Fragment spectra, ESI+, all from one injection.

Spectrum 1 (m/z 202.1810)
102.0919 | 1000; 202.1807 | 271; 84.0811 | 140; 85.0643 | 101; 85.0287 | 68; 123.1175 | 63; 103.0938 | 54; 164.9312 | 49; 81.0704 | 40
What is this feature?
[M+H]+, C11H23NO2, CC1(C)CC(O)CC(C)(C)N1CCO, 4-Hydroxy-1-(2-hydroxyethyl)-2,2,6,6-tetramethylpiperidine [level 2]. It comes off at 0.3 min.
Fragment ions: 81.0704 C6H9+ loss of C5H15NO2 | 84.0811 C5H10N+ tetrahydropyridinium (piperidine type) | 85.0643 C5H9O+ loss of C6H15NO | 102.0919 C5H12NO+ loss of C6H12O | 123.1175 C9H15+ loss of C2H9NO2 | 202.1807 C11H24NO2+ precursor

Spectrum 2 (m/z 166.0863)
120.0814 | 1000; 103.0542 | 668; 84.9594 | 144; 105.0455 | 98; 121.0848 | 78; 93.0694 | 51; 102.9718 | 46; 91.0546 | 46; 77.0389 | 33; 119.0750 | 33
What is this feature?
Level 2: Phenylalanine | C9H11NO2 | [M+H]+ | c1cccc(CC(N)C(=O)O)c1. Compound class: Organic acids and derivatives > Carboxylic acids and derivatives. It comes off at 0.4 min.
Fragment ions: 91.0546 C7H7+ benzyl/tropylium | 93.0694 C7H9+ loss of C2H3NO2 | 103.0542 C8H7+ loss of CH5NO2 | 120.0814 C8H10N+ phenylalanine immonium

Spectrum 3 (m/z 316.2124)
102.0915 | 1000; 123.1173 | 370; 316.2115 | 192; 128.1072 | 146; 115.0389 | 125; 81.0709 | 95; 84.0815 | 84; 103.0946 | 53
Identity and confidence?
C16H30NO5+; most likely C16H29NO5 as [M+H]+. No structure assigned. Likely class: Fatty Acyls. Estimated probability 0.91. It comes off at 2.4 min.
Candidates for C16H29NO5 [M+H]+, with the chance of each: COC(=O)CCC(=O)OCCN1C(C)(C)CC(O)CC1(C)C 11% | CC1(C)CC(OC(=O)CCCC(=O)O)CC(C)(C)N1CCO (in silico) 3% | COC(=O)CCC(=O)OC1CC(C)(C)N(CCO)C(C)(C)C1 (in silico) 3% | other 83%
Fragment ions: 81.0709 C6H9+ | 84.0815 C5H10N+ | 102.0915 C5H12NO+ | 115.0389 C5H7O3+ | 123.1173 C9H15+ loss of C7H15NO5 | 128.1072 C7H14NO+ loss of C9H16O4 | 316.2115 C16H30NO5+ precursor

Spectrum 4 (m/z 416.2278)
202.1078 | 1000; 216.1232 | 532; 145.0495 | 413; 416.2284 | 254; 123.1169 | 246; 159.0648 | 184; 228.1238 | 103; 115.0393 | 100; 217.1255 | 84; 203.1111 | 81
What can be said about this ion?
C20H34NO8+; most likely C20H33NO8 as [M+H]+. No structure assigned. Estimated probability 0.93. It comes off at 2.9 min.
Candidates for C20H33NO8 [M+H]+, with the chance of each: COC(=O)CCC(=O)OC1CC(C)(C)N(CCOC(=O)CCC(=O)O)C(C)(C)C1 (in silico) 21% | other 79%
Fragment ions: 115.0393 C5H7O3+ | 123.1169 C9H15+ | 145.0495 C6H9O4+ | 159.0648 C7H11O4+ | 202.1078 C9H16NO4+ | 216.1232 C10H18NO4+ | 228.1238 C11H18NO4+ loss of C9H16O4 | 416.2284 C20H34NO8+ precursor

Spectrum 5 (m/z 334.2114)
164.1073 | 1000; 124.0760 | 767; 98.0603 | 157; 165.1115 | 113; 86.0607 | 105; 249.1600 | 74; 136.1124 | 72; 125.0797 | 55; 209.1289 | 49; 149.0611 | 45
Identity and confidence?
C18H28N3O3+; most likely C18H27N3O3 as [M+H]+. No structure assigned. Estimated probability 0.90. It comes off at 3.0 min.
Candidates for C18H27N3O3 [M+H]+, with the chance of each: O=C1CCCN1C=CCC(CCN1CCCC1=O)N1CCCC1=O (in silico) 7% | O=C1CCCN1C1CC(N2CCCC2=O)CC(N2CCCC2=O)C1 (in silico) 3% | other 90%
Fragment ions: 86.0607 C4H8NO+ | 98.0603 C5H8NO+ | 124.0760 C7H10NO+ | 136.1124 C9H14N+ loss of C9H14N2O3 | 164.1073 C10H14NO+ loss of C8H14N2O2 | 209.1289 C11H17N2O2+ loss of C7H11NO | 249.1600 C14H21N2O2+ loss of C4H7NO

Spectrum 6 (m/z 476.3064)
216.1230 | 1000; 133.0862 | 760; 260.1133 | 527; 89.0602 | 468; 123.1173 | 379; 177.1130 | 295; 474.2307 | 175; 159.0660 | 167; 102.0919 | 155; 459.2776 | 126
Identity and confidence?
The ion is C20H46NO11+. Likely class: Organooxygen compounds. Estimated probability 0.93. It comes off at 3.1 min.
Fragment ions: 89.0602 C4H9O2+ | 123.1173 C9H15+ | 133.0862 C6H13O3+ | 159.0660 C7H11O4+ | 177.1130 C8H17O4+ | 216.1230 C10H18NO4+ | 260.1133 C11H18NO6+

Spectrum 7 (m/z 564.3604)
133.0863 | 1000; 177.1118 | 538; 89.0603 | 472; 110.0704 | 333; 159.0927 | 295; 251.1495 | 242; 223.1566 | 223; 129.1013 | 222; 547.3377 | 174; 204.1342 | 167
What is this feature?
The ion is C24H54NO13+. Likely class: Organooxygen compounds. Estimated probability 0.96. It comes off at 3.3 min.
Fragment ions: 89.0603 C4H9O2+ | 133.0863 C6H13O3+ | 177.1118 C8H17O4+ | 223.1566 C13H21NO2+• | 251.1495 C11H23O6+

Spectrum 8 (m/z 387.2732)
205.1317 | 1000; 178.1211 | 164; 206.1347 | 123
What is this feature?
The ion is C20H36N4NaO2+. Estimated probability 0.98. It comes off at 3.7 min.
Fragment ions: 178.1211 C9H17NNaO+ | 205.1317 C10H18N2NaO+ loss of C10H18N2O

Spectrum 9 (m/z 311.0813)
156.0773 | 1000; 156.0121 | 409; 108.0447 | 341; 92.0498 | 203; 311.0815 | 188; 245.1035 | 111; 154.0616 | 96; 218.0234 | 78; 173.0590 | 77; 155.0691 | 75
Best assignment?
The ion is C12H15N4O4S+. Likely class: Benzene and substituted derivatives. Estimated probability 1.00. It comes off at 3.8 min.
Fragment ions: 92.0498 C6H6N+ | 108.0447 C6H6NO+ | 154.0616 C6H8N3O2+ loss of C6H7NO2S | 156.0121 C6H6NO2S+ loss of C6H9N3O2 | 156.0773 C6H10N3O2+ loss of C6H5NO2S | 218.0234 C6H8N3O4S+ loss of C6H7N | 245.1035 C12H13N4O2+ loss of H2O2S | 311.0815 C12H15N4O4S+ precursor

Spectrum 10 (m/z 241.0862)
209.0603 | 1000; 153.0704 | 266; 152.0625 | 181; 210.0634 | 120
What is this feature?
Level 2: Methyl 2-benzoylbenzoate | C15H12O3 | [M+H]+ | c1(C(=O)c2ccccc2C(=O)OC)ccccc1. It comes off at 5.3 min.
Fragment ions: 152.0625 C12H8+• | 153.0704 C12H9+ loss of C3H4O3 | 209.0603 C14H9O2+ loss of CH4O

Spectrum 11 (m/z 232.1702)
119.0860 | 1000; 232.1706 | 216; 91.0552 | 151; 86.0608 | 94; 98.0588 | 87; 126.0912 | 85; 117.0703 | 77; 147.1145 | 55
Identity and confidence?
The ion is C15H22NO+. Likely class: Benzene and substituted derivatives. Estimated probability 1.00. It comes off at 5.3 min.
Fragment ions: 86.0608 C4H8NO+ loss of C11H14 | 91.0552 C7H7+ loss of C8H15NO | 117.0703 C9H9+ loss of C6H13NO | 119.0860 C9H11+ loss of C6H11NO | 126.0912 C7H12NO+ loss of C8H10 | 232.1706 C15H22NO+ precursor

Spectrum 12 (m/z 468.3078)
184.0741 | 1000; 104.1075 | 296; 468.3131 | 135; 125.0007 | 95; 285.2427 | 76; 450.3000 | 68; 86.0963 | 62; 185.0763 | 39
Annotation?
Fragments are those of a lysophosphatidylcholine. Mass fits LPC 14:0, C22H46NO7P, as [M+H]+. It comes off at 5.8 min.
Fragment ions: 86.0963 C5H12N+ | 104.1075 C5H14NO+ | 125.0007 C2H6O4P+ | 184.0741 C5H15NO4P+ | 285.2427 C17H33O3+ loss of C5H14NO4P | 450.3000 C22H45NO6P+ loss of H2O | 468.3131 C22H47NO7P+ precursor

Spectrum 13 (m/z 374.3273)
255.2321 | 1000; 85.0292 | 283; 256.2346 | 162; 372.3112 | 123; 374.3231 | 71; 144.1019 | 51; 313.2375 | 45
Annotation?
Best ion formula, uncertain: C21H44NO4+. Estimated probability 0.90. It comes off at 6.2 min.
Fragment ions: 85.0292 C4H5O2+ | 144.1019 C7H14NO2+ | 255.2321 C16H31O2+ loss of C5H13NO2 | 374.3231 C21H44NO4+ precursor

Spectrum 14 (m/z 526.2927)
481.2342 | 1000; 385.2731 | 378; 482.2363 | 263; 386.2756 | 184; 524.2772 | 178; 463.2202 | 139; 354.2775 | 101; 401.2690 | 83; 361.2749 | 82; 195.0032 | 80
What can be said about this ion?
[M+H]+ of LPE 22:6, C27H44NO7P (rule-based lipid annotation). It comes off at 6.2 min.
Fragment ions: 361.2749 C23H37O3+ loss of C4H8NO4P | 481.2342 C25H38O7P+ loss of C2H7N

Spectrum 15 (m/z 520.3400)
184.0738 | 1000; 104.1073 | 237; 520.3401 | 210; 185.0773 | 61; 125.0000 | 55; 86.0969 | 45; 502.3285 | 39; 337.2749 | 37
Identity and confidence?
lysophosphatidylcholine; LPC 18:2; C26H50NO7P; [M+H]+. Double-bond position and branching are not determined. It comes off at 6.2 min.
Fragment ions: 86.0969 C5H12N+ | 104.1073 C5H14NO+ | 125.0000 C2H6O4P+ | 184.0738 C5H15NO4P+ | 520.3401 C26H51NO7P+ precursor

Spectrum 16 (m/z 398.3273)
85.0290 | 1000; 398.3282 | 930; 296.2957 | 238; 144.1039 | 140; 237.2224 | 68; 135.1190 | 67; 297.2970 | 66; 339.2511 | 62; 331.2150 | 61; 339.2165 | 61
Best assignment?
The ion is C23H44NO4+. Estimated probability 1.00. It comes off at 6.4 min.
Fragment ions: 85.0290 C4H5O2+ | 237.2224 C16H29O+ loss of C7H15NO3 | 296.2957 C19H38NO+ loss of C4H6O3 | 398.3282 C23H44NO4+ precursor

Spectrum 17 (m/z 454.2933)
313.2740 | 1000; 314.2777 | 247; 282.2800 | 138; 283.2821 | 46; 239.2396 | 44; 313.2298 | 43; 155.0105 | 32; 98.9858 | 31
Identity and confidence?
[M+H]+ of LPE 16:0, C21H44NO7P (rule-based lipid annotation). It comes off at 6.4 min.
Fragment ions: 282.2800 C18H36NO+ loss of C3H9O6P | 313.2740 C19H37O3+ loss of C2H8NO4P

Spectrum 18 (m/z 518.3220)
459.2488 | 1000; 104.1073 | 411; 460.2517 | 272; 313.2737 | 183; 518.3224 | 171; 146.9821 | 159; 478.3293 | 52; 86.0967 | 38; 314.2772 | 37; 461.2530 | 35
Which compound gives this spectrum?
Tentative: LPC 16:0 (C24H50NO7P, [M+Na]+). (lysophosphatidylcholine). It comes off at 6.4 min.
Fragment ions: 86.0967 C5H12N+ | 104.1073 C5H14NO+ | 146.9821 C2H5NaO4P+ | 313.2737 C19H37O3+ | 459.2488 C21H41NaO7P+ loss of C3H9N

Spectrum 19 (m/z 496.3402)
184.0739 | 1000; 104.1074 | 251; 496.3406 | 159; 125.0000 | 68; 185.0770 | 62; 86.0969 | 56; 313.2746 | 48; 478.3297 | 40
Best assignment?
Lipid: LPC 16:0 (C24H50NO7P, [M+H]+). It comes off at 6.4 min.
Fragment ions: 86.0969 C5H12N+ | 104.1074 C5H14NO+ | 125.0000 C2H6O4P+ | 184.0739 C5H15NO4P+ | 313.2746 C19H37O3+ loss of C5H14NO4P | 496.3406 C24H51NO7P+ precursor

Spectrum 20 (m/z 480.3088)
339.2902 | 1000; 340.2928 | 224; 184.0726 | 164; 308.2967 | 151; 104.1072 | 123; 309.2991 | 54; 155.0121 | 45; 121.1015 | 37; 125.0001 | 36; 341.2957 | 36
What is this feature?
The ion is C23H47NO7P+. Likely class: Glycerophospholipids. Estimated probability 1.00. It comes off at 6.5 min.
Fragment ions: 104.1072 C5H14NO+ | 184.0726 C9H12O4+• | 308.2967 C20H38NO+ loss of C3H9O6P | 339.2902 C21H39O3+ loss of C2H8NO4P

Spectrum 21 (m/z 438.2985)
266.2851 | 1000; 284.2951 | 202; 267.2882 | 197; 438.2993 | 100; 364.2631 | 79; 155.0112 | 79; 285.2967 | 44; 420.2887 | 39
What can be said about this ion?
C21H44NO6P, seen as [M+H]+: LPE O-16:1. Double-bond position and branching are not determined. It comes off at 6.6 min.
Fragment ions: 155.0112 C3H8O5P+ | 266.2851 C18H36N+ loss of C3H9O6P | 284.2951 C18H38NO+ loss of C3H7O5P | 420.2887 C21H43NO5P+ loss of H2O | 438.2993 C21H45NO6P+ precursor

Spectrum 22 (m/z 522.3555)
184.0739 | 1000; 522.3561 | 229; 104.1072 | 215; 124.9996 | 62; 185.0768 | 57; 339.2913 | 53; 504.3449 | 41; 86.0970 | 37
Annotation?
Level 3: LPC 18:1 | C26H52NO7P | [M+H]+. It comes off at 6.6 min.
Fragment ions: 104.1072 C5H14NO+ | 124.9996 C2H6O4P+ | 184.0739 C5H15NO4P+ | 339.2913 C21H39O3+ loss of C5H14NO4P | 504.3449 C26H51NO6P+ loss of H2O | 522.3561 C26H53NO7P+ precursor

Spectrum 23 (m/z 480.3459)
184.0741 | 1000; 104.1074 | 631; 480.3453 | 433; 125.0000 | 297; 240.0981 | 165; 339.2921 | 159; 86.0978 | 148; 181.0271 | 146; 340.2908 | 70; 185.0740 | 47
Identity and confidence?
C24H51NO6P+; most likely C24H50NO6P as [M+H]+. No structure assigned. Likely class: Glycerophospholipids. Estimated probability 0.98. It comes off at 6.6 min.
Fragment ions: 104.1074 C5H14NO+ | 125.0000 C2H6O4P+ | 181.0271 C5H10O5P+ | 184.0741 C5H15NO4P+ | 339.2921 C21H39O3+ loss of C3H12NO3P | 480.3453 C24H51NO6P+ precursor

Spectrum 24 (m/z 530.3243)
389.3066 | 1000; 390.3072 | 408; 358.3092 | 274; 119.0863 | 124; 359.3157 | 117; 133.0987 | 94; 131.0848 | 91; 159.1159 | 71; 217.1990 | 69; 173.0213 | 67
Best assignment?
lysophosphatidylethanolamine; LPE 22:4; C27H48NO7P; [M+H]+. It comes off at 6.7 min.
Fragment ions: 119.0863 C9H11+ | 173.0213 C3H10O6P+ | 359.3157 C21H43O4+ loss of C6H6NO3P | 389.3066 C25H41O3+ loss of C2H8NO4P

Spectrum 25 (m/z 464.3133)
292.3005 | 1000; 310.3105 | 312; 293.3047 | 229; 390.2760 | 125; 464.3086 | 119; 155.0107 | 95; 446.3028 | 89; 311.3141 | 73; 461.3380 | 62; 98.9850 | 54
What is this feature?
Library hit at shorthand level: LPE O-18:2 | C23H46NO6P | [M+H]+. It comes off at 6.7 min.
Fragment ions: 155.0107 C3H8O5P+ | 292.3005 C20H38N+ loss of C3H9O6P | 310.3105 C20H40NO+ loss of C3H7O5P | 390.2760 C20H41NO4P+ loss of C3H6O2 | 446.3028 C23H45NO5P+ loss of H2O

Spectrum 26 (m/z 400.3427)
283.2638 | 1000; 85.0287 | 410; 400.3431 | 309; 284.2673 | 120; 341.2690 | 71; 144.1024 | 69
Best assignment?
Level 3: CAR 16:0 | C23H45NO4 | [M+H]+. It comes off at 6.8 min.
Fragment ions: 85.0287 C4H5O2+ | 144.1024 C7H14NO2+ | 283.2638 C18H35O2+ loss of C5H11NO2 | 341.2690 C20H37O4+ loss of C3H9N | 400.3431 C23H46NO4+ precursor

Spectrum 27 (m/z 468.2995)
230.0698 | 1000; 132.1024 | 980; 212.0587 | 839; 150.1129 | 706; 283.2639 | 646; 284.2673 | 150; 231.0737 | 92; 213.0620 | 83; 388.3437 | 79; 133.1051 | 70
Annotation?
C22H46NO7S+; most likely C22H45NO7S as [M+H]+. No structure assigned. Estimated probability 0.94. It comes off at 6.9 min.
Candidates for C22H45NO7S [M+H]+, with the chance of each: CCCCCCCCCCCCCCCC(=O)OCCN(CCO)CCOS(=O)(=O)O (in silico) 22% | other 78%
Fragment ions: 132.1024 C6H14NO2+ | 150.1129 C6H16NO3+ | 212.0587 C6H14NO5S+ | 230.0698 C6H16NO6S+ | 283.2639 C18H35O2+ loss of C4H11NO5S | 388.3437 C22H46NO4+ loss of SO3

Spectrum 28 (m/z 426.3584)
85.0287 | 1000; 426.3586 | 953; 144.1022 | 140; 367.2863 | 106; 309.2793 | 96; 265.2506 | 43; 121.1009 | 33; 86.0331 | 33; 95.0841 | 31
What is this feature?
C25H47NO4, seen as [M+H]+: CAR 18:1. It comes off at 7.0 min.
Fragment ions: 85.0287 C4H5O2+ | 144.1022 C7H14NO2+ | 367.2863 C22H39O4+ loss of C3H9N | 426.3586 C25H48NO4+ precursor

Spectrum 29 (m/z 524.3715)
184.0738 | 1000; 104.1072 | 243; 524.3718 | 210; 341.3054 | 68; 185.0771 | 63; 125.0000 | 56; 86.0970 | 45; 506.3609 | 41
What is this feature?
[M+H]+ of LPC 18:0, C26H54NO7P (rule-based lipid annotation). It comes off at 7.0 min.
Fragment ions: 86.0970 C5H12N+ | 104.1072 C5H14NO+ | 125.0000 C2H6O4P+ | 184.0738 C5H15NO4P+ | 341.3054 C21H41O3+ loss of C5H14NO4P | 506.3609 C26H53NO6P+ loss of H2O | 524.3718 C26H55NO7P+ precursor

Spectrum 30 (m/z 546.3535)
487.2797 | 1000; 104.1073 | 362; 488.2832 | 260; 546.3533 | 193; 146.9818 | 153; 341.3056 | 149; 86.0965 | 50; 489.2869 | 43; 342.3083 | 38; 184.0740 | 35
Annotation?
C26H54NO7P, seen as [M+Na]+: LPC 18:0. Belongs to lysophosphatidylcholine. It comes off at 7.0 min.
Fragment ions: 86.0965 C5H12N+ | 104.1073 C5H14NO+ | 146.9818 C2H5NaO4P+ | 341.3056 C21H41O3+ | 487.2797 C23H45NaO7P+ loss of C3H9N | 546.3533 C26H54NNaO7P+ precursor

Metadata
Species: Mus musculus
Acquired on: impact
Preparation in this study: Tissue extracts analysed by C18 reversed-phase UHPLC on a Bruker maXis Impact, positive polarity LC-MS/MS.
Material: cervix
Method: C18 RP-UHPLC positive maXis Impact
Treatment: Candida colonization
Tags: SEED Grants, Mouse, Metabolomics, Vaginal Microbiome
